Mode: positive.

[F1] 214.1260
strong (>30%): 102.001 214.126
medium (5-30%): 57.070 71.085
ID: [M+H]+ of C11H19NOS: Octhilinone, CCCCCCCCn1sccc1=O. Confidence 0.97. Elutes at 8.9 min.
Ranked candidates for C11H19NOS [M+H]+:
- Octhilinone, CCCCCCCCn1sccc1=O, p=97%
- not listed, p=3%

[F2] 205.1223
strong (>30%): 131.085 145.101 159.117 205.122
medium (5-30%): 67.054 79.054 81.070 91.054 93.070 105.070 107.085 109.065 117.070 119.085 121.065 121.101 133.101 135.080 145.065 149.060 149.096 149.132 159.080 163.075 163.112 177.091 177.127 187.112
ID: Composition C13H17O2+; not identified further. Confidence 1.00. Elutes at 8.9 min.

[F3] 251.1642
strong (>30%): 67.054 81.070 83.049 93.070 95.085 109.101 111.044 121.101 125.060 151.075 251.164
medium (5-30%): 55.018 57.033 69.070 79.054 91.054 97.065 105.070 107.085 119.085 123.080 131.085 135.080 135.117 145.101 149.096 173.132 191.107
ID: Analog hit: 2-Methyl-6-methylidene-9-propan-2-yl-11-oxatricyclo[6.2.1.01,5]undecan-8-ol | C=C1CC2(O)OC3(CC2C(C)C)C(C)CCC13 | [M+H-H2O]+ | delta +31.9898 | +O2. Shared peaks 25, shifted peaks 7. Ion formula C15H23O3+. The scaffold is a hypothesis. Elutes at 8.9 min.

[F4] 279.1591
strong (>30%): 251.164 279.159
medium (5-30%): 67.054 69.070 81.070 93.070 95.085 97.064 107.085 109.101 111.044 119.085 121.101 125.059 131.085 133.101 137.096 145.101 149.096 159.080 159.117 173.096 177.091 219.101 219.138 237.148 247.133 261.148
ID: Composition C16H23O4+; not identified further. Confidence 1.00. Elutes at 8.9 min.

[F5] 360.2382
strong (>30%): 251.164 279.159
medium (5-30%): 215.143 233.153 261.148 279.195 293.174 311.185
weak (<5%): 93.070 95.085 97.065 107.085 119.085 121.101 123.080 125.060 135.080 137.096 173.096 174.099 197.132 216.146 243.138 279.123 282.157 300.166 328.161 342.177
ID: Likely formula C18H30O6 ([M+NH4]+, ion C18H34NO6+). Confidence 0.99. Elutes at 8.9 min.

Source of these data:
Acquired on: Orbitrap Fusion Lumos
Preparation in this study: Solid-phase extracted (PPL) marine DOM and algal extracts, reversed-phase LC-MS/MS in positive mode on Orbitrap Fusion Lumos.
Material: marine dissolved organic matter
Method: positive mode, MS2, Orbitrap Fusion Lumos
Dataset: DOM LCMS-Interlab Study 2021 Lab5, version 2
